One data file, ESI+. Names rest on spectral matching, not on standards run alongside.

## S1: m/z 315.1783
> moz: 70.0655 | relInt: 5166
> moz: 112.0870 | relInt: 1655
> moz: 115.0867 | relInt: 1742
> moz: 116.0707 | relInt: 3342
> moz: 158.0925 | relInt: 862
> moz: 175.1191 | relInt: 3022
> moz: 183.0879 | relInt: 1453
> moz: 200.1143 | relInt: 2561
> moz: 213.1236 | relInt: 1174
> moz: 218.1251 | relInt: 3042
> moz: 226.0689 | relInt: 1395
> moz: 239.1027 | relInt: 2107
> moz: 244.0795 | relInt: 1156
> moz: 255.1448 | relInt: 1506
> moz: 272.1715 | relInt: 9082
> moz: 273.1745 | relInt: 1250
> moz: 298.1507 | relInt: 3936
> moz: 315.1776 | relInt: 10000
Likely formula C12H22N6O4 ([M+H]+, ion C12H23N6O4+). Estimated probability 0.99. RT = 25 s.
Peaks: m/z 70.0655 C4H8N+; m/z 112.0870 C5H10N3+; m/z 115.0867 C5H11N2O+; m/z 116.0707 C5H10NO2+; m/z 158.0925 C6H12N3O2+; m/z 175.1191 C6H15N4O2+; m/z 183.0879 C7H11N4O2+; m/z 200.1143 C7H14N5O2+; m/z 213.1236 C10H17N2O3+; m/z 218.1251 C7H16N5O3+ (loss of C5H7NO); m/z 255.1448 C11H19N4O3+ (loss of CH4N2O); m/z 272.1715 C11H22N5O3+ (loss of HNCO); m/z 298.1507 C12H20N5O4+ (loss of NH3); m/z 315.1776 C12H23N6O4+ (precursor)

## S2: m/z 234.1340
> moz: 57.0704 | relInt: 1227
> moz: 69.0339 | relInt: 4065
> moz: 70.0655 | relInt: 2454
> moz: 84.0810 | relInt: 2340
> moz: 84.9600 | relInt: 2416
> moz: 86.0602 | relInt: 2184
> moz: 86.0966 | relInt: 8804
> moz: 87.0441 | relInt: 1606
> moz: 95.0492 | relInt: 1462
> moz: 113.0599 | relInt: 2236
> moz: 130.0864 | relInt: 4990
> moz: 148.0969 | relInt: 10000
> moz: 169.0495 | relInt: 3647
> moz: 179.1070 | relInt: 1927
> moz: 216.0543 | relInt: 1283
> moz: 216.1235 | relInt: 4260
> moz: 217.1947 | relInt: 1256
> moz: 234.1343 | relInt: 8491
Likely formula C10H19NO5 ([M+H]+, ion C10H20NO5+). Estimated probability 0.94. RT = 26 s.
Peaks: m/z 57.0704 C4H9+; m/z 69.0339 C4H5O+; m/z 70.0655 C4H8N+; m/z 84.0810 C5H10N+; m/z 86.0602 C4H8NO+; m/z 86.0966 C5H12N+; m/z 87.0441 C4H7O2+; m/z 95.0492 C6H7O+; m/z 113.0599 C6H9O2+; m/z 130.0864 C6H12NO2+; m/z 148.0969 C6H14NO3+ (loss of C4H6O2); m/z 216.1235 C10H18NO4+ (loss of H2O); m/z 234.1343 C10H20NO5+ (precursor)

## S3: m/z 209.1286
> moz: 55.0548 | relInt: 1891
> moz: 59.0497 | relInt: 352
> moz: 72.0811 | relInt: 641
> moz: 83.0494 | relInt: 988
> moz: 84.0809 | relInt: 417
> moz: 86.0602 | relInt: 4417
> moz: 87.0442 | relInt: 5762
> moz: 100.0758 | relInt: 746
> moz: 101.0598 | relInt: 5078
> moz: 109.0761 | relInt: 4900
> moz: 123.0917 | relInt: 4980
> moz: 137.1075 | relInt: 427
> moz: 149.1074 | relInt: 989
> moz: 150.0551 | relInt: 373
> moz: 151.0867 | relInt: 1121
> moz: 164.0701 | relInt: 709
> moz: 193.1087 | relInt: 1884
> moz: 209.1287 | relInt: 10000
Ion formula C11H17N2O2+; adduct and structure open. Estimated probability 0.97. RT = 27 s.
Peaks: m/z 55.0548 C4H7+; m/z 59.0497 C3H7O+; m/z 72.0811 C4H10N+; m/z 83.0494 C5H7O+; m/z 84.0809 C5H10N+; m/z 86.0602 C4H8NO+; m/z 87.0442 C4H7O2+; m/z 100.0758 C5H10NO+; m/z 101.0598 C5H9O2+; m/z 109.0761 C6H9N2+; m/z 123.0917 C7H11N2+ (loss of C4H6O2); m/z 137.1075 C8H13N2+ (loss of C3H4O2); m/z 149.1074 C9H13N2+ (loss of C2H4O2); m/z 150.0551 C8H8NO2+ (loss of C3H9N); m/z 151.0867 C8H11N2O+ (loss of C3H6O); m/z 164.0701 C9H10NO2+ (loss of C2H7N); m/z 209.1287 C11H17N2O2+ (precursor)

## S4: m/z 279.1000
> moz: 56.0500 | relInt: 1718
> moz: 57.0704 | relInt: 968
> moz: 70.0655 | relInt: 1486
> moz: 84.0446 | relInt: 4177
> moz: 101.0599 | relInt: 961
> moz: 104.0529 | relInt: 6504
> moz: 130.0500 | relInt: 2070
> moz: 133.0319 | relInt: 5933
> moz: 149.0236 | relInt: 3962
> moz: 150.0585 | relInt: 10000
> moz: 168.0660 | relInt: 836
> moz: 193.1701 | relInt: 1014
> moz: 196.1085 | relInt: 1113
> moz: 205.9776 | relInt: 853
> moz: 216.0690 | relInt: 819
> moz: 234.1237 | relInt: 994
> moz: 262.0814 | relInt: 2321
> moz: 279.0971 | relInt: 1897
[M+H]+ of C10H18N2O5S. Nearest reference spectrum gamma-Glutamylmethionine, C(CC(NC(=O)CCC(N)C(=O)O)C(=O)O)SC; the fit is partial, so an isomer is as likely. RT = 31 s.
Peaks: m/z 56.0500 C3H6N+; m/z 84.0446 C4H6NO+; m/z 104.0529 C4H10NS+; m/z 130.0500 C5H8NO3+; m/z 133.0319 C5H9O2S+; m/z 150.0585 C5H12NO2S+; m/z 168.0660 C8H10NO3+; m/z 216.0690 C9H14NO3S+ (loss of CH5NO2)

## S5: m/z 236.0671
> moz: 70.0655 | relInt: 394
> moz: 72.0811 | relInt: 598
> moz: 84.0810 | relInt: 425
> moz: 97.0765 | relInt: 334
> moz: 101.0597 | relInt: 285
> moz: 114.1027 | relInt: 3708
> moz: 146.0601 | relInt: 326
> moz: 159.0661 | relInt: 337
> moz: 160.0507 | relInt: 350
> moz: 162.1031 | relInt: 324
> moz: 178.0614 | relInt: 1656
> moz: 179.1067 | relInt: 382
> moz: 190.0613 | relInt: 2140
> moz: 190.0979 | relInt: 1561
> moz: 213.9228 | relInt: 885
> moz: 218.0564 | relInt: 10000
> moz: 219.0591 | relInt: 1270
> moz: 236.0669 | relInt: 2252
Likely formula C10H9N3O4 ([M+H]+, ion C10H10N3O4+). Estimated probability 0.91. RT = 35 s.
Peaks: m/z 178.0614 C8H8N3O2+ (loss of C2H2O2); m/z 190.0613 C9H8N3O2+ (loss of CH2O2); m/z 218.0564 C10H8N3O3+ (loss of H2O); m/z 236.0669 C10H10N3O4+ (precursor)

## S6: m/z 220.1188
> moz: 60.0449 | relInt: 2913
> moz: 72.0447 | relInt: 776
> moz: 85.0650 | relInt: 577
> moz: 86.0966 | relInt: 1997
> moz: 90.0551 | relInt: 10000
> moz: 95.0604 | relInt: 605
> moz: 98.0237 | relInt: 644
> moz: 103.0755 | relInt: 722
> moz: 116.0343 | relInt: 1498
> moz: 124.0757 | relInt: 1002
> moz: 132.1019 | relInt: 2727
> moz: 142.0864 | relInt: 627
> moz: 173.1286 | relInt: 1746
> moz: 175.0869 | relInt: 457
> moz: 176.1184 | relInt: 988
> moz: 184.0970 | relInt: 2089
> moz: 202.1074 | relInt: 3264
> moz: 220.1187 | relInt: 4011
C9H17NO5, [M+H]+: pantothenic acid or an isomer (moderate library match). CC(C)(CO)C(O)C(=O)NCCC(=O)O. RT = 36 s.
Peaks: m/z 72.0447 C3H6NO+; m/z 85.0650 C5H9O+; m/z 86.0966 C5H12N+; m/z 90.0551 C3H8NO2+; m/z 98.0237 C4H4NO2+; m/z 103.0755 C5H11O2+; m/z 116.0343 C4H6NO3+; m/z 124.0757 C7H10NO+ (loss of C2H8O4); m/z 142.0864 C7H12NO2+ (loss of C2H6O3); m/z 184.0970 C9H14NO3+ (loss of 2 H2O); m/z 202.1074 C9H16NO4+ (loss of H2O); m/z 220.1187 C9H18NO5+ (precursor)

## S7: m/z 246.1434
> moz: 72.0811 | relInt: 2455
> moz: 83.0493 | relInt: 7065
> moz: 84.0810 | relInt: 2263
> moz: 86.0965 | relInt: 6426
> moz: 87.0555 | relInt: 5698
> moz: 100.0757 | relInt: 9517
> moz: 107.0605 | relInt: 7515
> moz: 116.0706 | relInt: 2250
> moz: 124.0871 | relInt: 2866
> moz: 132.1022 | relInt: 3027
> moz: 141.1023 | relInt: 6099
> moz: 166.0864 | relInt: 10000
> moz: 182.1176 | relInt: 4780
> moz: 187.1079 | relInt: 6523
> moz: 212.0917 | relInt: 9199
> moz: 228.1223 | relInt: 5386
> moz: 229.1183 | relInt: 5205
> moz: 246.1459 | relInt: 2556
Likely formula C10H19N3O4 ([M+H]+, ion C10H20N3O4+). Estimated probability 0.97. RT = 37 s.
Peaks: m/z 72.0811 C4H10N+; m/z 83.0493 C5H7O+; m/z 84.0810 C5H10N+; m/z 86.0965 C5H12N+; m/z 87.0555 C3H7N2O+; m/z 100.0757 C5H10NO+; m/z 107.0605 C6H7N2+; m/z 116.0706 C5H10NO2+; m/z 124.0871 C6H10N3+; m/z 132.1022 C6H14NO2+; m/z 141.1023 C7H13N2O+; m/z 166.0864 C9H12NO2+ (loss of CH8N2O2); m/z 187.1079 C8H15N2O3+ (loss of C2H5NO); m/z 229.1183 C10H17N2O4+ (loss of NH3); m/z 246.1459 C10H20N3O4+ (precursor)
Structure candidates for C10H19N3O4 [M+H]+, most likely first: 0.11 Asparaginyl-Isoleucine, CCC(C)C(NC(=O)C(N)CC(N)=O)C(=O)O; 0.05 Asn-Leu, CC(C)CC(NC(=O)C(N)CC(N)=O)C(=O)O; 0.84 something else

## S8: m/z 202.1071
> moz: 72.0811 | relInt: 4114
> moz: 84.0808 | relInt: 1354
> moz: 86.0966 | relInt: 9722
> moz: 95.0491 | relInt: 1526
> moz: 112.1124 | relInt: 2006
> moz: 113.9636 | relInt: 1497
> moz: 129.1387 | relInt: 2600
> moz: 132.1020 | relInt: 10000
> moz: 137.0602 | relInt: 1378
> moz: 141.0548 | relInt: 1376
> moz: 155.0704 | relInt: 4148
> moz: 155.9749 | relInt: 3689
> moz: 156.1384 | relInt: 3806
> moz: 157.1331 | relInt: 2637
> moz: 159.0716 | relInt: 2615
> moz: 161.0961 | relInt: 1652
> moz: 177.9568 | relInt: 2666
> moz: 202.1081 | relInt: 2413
Ion formula C9H16NO4+; adduct and structure open. Estimated probability 0.91. RT = 38 s.
Peaks: m/z 72.0811 C4H10N+; m/z 84.0808 C5H10N+; m/z 86.0966 C5H12N+; m/z 95.0491 C6H7O+; m/z 112.1124 C7H14N+ (loss of C2H2O4); m/z 132.1020 C6H14NO2+ (loss of C3H2O2); m/z 137.0602 C8H9O2+ (loss of CH7NO2); m/z 141.0548 C7H9O3+ (loss of C2H7NO); m/z 155.0704 C8H11O3+ (loss of CH5NO); m/z 202.1081 C9H16NO4+ (precursor)

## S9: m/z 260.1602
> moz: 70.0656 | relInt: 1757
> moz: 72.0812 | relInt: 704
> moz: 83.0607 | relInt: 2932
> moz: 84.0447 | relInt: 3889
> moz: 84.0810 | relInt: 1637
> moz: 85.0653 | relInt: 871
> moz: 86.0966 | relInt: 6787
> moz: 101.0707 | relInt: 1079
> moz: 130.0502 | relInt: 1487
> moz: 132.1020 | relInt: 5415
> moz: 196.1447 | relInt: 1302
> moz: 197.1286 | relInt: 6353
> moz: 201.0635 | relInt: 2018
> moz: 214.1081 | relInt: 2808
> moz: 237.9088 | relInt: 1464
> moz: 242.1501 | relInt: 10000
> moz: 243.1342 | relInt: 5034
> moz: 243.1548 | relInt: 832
Likely formula C11H21N3O4 ([M+H]+, ion C11H22N3O4+). Estimated probability 0.96. RT = 42 s.
Peaks: m/z 70.0656 C4H8N+; m/z 72.0812 C4H10N+; m/z 83.0607 C4H7N2+; m/z 84.0447 C4H6NO+; m/z 84.0810 C5H10N+; m/z 85.0653 C5H9O+; m/z 86.0966 C5H12N+; m/z 101.0707 C4H9N2O+; m/z 130.0502 C5H8NO3+; m/z 132.1020 C6H14NO2+; m/z 196.1447 C10H18N3O+ (loss of CH2O2 + H2O); m/z 197.1286 C10H17N2O2+ (loss of CH5NO2); m/z 214.1081 C10H16NO4+ (loss of CH6N2); m/z 242.1501 C11H20N3O3+ (loss of H2O); m/z 243.1342 C11H19N2O4+ (loss of NH3)

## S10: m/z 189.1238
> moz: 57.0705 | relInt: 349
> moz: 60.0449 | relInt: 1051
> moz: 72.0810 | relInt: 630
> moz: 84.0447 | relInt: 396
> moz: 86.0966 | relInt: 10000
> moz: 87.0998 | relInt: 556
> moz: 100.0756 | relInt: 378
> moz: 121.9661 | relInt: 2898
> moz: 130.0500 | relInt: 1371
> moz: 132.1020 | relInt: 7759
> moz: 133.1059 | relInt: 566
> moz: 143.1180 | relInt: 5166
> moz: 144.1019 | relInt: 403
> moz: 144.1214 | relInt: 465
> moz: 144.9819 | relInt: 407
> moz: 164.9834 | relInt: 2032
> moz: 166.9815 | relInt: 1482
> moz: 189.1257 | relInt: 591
Likely formula C8H16N2O3 ([M+H]+, ion C8H17N2O3+). Estimated probability 0.95. RT = 43 s.
Peaks: m/z 60.0449 C2H6NO+; m/z 72.0810 C4H10N+; m/z 86.0966 C5H12N+; m/z 130.0500 C5H8NO3+ (loss of C3H9N); m/z 132.1020 C6H14NO2+ (loss of C2H3NO); m/z 143.1180 C7H15N2O+ (loss of CH2O2); m/z 144.1019 C7H14NO2+ (loss of CH3NO); m/z 189.1257 C8H17N2O3+ (precursor)
Structure candidates for C8H16N2O3 [M+H]+, most likely first: 0.21 Gly-Leu, CC(C)CC(NC(=O)CN)C(=O)O; 0.16 Gly-Ile, CCC(C)C(NC(=O)CN)C(=O)O; 0.63 something else

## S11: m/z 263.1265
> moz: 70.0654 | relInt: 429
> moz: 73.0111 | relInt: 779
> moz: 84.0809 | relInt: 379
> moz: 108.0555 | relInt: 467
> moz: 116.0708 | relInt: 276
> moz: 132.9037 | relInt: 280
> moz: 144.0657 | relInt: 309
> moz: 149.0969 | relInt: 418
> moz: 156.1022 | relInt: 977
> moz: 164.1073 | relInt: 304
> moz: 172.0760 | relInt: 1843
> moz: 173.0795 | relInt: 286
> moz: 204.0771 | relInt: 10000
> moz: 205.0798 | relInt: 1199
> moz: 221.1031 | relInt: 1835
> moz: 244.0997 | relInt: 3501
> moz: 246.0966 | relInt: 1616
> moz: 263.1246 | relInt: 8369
Unknown. RT = 50 s

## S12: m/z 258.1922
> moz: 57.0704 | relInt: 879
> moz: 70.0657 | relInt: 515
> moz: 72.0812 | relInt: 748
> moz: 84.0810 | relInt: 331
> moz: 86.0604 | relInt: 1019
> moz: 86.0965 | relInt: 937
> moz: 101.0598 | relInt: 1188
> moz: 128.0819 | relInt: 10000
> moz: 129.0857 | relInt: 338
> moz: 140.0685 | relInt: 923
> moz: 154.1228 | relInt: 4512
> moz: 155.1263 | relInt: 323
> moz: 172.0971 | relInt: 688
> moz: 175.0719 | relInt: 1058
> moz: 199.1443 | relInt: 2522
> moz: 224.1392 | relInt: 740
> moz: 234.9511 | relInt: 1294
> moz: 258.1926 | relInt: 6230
Likely formula C11H23N5O2 ([M+H]+, ion C11H24N5O2+). Estimated probability 0.91. RT = 55 s.
Peaks: m/z 57.0704 C4H9+; m/z 70.0657 C4H8N+; m/z 72.0812 C4H10N+; m/z 86.0604 C4H8NO+; m/z 86.0965 C5H12N+; m/z 101.0598 C5H9O2+; m/z 128.0819 C5H10N3O+; m/z 154.1228 C9H16NO+; m/z 199.1443 C10H19N2O2+ (loss of CH5N3); m/z 258.1926 C11H24N5O2+ (precursor)
Structure candidates for C11H23N5O2 [M+H]+, most likely first: 0.08 CC(C)CC(NC(=O)CCCN=C(N)N)C(N)=O (in silico); 0.07 CCC(C)C(NC(=O)CCCN=C(N)N)C(N)=O (in silico); 0.85 something else

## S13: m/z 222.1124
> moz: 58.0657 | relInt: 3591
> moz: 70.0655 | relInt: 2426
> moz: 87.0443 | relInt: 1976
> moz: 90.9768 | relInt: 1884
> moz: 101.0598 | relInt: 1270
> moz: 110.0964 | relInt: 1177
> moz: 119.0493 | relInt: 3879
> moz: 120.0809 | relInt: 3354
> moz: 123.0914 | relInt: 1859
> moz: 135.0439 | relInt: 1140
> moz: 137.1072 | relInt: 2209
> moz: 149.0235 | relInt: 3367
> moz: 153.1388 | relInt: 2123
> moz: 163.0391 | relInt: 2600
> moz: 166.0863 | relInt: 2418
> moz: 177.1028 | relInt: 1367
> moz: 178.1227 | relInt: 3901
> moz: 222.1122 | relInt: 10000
Likely formula C12H15NO3 ([M+H]+, ion C12H16NO3+). Estimated probability 0.96. RT = 58 s.
Peaks: m/z 58.0657 C3H8N+; m/z 70.0655 C4H8N+; m/z 87.0443 C4H7O2+; m/z 101.0598 C5H9O2+; m/z 110.0964 C7H12N+; m/z 119.0493 C8H7O+; m/z 120.0809 C8H10N+; m/z 135.0439 C8H7O2+ (loss of C4H9NO); m/z 149.0235 C8H5O3+ (loss of C4H11N); m/z 163.0391 C9H7O3+ (loss of C3H9N); m/z 166.0863 C9H12NO2+ (loss of C3H4O); m/z 178.1227 C11H16NO+ (loss of CO2); m/z 222.1122 C12H16NO3+ (precursor)

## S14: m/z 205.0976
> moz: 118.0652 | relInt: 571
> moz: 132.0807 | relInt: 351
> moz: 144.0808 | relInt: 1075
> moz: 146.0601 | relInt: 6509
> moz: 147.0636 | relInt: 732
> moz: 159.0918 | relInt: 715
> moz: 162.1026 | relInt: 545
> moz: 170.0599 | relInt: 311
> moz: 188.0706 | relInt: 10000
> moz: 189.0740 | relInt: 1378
Neutral formula C11H12N2O2 ([M+H]+); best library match Tryptophan, SMILES NC(Cc1c[nH]c2ccccc12)C(=O)O. The isomer O=C(O)CNCc1c[nH]c2ccccc12 fits about as well. RT = 61 s.
Peaks: m/z 118.0652 C8H8N+ (loss of C3H5NO2); m/z 132.0807 C9H10N+ (loss of C2H3NO2); m/z 144.0808 C10H10N+ (loss of CH3NO2); m/z 146.0601 C9H8NO+ (loss of C2H5NO); m/z 159.0918 C10H11N2+ (loss of CH2O2); m/z 170.0599 C11H8NO+ (loss of H2O + NH3); m/z 188.0706 C11H10NO2+ (loss of NH3)

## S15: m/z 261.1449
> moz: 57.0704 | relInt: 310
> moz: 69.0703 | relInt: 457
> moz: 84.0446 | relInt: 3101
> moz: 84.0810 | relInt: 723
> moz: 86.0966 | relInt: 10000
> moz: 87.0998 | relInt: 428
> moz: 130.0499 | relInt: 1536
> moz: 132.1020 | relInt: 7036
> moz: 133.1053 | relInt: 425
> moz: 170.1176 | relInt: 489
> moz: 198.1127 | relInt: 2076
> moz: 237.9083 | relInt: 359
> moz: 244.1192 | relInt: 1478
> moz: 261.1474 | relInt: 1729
gamma-Glutamylleucine, C11H20N2O5, [M+H]+, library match (level 2). SMILES OC(=O)C(CC(C)C)NC(=O)CCC(N)C(=O)O No standard was run, so an isomer is possible. RT = 63 s.
Peaks: m/z 84.0446 C4H6NO+; m/z 86.0966 C5H12N+; m/z 130.0499 C5H8NO3+; m/z 132.1020 C6H14NO2+; m/z 170.1176 C9H16NO2+ (loss of C2H5NO3); m/z 198.1127 C10H16NO3+ (loss of CH5NO2); m/z 244.1192 C11H18NO5+ (loss of NH3); m/z 261.1474 C11H21N2O5+ (precursor)

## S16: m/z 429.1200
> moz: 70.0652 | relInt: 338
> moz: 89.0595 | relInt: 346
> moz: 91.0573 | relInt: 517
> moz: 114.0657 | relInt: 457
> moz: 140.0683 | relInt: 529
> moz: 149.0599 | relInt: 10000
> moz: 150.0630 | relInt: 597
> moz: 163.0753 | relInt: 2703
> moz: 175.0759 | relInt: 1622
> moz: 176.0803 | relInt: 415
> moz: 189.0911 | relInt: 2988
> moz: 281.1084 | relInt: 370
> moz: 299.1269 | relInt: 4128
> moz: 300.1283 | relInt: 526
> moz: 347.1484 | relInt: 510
No annotation. RT = 71 s

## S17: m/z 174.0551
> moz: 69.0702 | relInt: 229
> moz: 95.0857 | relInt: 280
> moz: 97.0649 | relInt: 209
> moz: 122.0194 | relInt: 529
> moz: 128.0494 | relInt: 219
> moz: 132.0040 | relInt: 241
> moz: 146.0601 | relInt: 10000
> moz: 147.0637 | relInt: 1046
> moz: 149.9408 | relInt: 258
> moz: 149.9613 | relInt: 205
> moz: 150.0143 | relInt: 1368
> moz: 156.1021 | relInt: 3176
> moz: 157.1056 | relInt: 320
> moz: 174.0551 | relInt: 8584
Likely formula C10H7NO2 ([M+H]+, ion C10H8NO2+). Estimated probability 0.98. RT = 81 s.
Peaks: m/z 146.0601 C9H8NO+ (loss of CO); m/z 174.0551 C10H8NO2+ (precursor)
Structure candidates for C10H7NO2 [M+H]+, most likely first: 0.48 2-quinolinecarboxylic acid, O=C(O)c1ccc2ccccc2n1; 0.52 something else

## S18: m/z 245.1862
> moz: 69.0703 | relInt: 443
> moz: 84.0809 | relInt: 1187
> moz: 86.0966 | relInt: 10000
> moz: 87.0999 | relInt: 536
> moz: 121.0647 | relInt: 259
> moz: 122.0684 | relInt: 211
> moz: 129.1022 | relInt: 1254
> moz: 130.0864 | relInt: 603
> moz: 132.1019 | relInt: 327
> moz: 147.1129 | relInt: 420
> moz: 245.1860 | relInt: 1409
Formula C12H24N2O3, ion [M+H]+. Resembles Leucylleucine (CC(C)CC(N)C(=O)NC(CC(C)C)C(=O)O) but not peak for peak; possibly an isomer. Ambiguous: H-Leu-Ile-OH (CCC(C)C(NC(=O)C(N)CC(C)C)C(=O)O) fits too. RT = 99 s.
Peaks: m/z 84.0809 C5H10N+; m/z 86.0966 C5H12N+; m/z 129.1022 C6H13N2O+; m/z 132.1019 C6H14NO2+; m/z 245.1860 C12H25N2O3+ (precursor)

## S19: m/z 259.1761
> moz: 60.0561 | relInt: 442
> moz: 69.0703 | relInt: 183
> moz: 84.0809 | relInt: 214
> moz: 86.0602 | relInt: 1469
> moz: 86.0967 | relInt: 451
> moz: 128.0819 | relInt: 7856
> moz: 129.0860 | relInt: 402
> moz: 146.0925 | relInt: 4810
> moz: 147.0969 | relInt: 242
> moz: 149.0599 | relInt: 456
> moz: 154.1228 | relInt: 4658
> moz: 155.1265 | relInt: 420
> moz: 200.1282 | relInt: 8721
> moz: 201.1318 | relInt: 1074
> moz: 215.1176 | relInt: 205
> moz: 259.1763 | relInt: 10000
Likely formula C11H22N4O3 ([M+H]+, ion C11H23N4O3+). Estimated probability 0.97. RT = 101 s.
Peaks: m/z 86.0602 C4H8NO+; m/z 86.0967 C5H12N+; m/z 128.0819 C5H10N3O+; m/z 146.0925 C5H12N3O2+; m/z 154.1228 C9H16NO+; m/z 200.1282 C10H18NO3+ (loss of CH5N3); m/z 259.1763 C11H23N4O3+ (precursor)

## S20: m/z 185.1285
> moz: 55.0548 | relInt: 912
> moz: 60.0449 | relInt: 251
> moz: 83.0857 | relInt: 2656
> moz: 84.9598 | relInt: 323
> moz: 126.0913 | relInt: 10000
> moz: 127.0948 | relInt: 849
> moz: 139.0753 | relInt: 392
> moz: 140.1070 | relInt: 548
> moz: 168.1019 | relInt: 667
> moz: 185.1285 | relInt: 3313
Ion formula C9H17N2O2+; adduct and structure open. Estimated probability 0.94. RT = 102 s.
Peaks: m/z 55.0548 C4H7+; m/z 83.0857 C6H11+; m/z 126.0913 C7H12NO+ (loss of C2H5NO); m/z 140.1070 C8H14NO+ (loss of CH3NO); m/z 168.1019 C9H14NO2+ (loss of NH3); m/z 185.1285 C9H17N2O2+ (precursor)

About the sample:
Sample origin: Rattus norvegicus
Acquired on: Q Exactive
Sample metadata: material: feces
Data set: ONR RatStudy
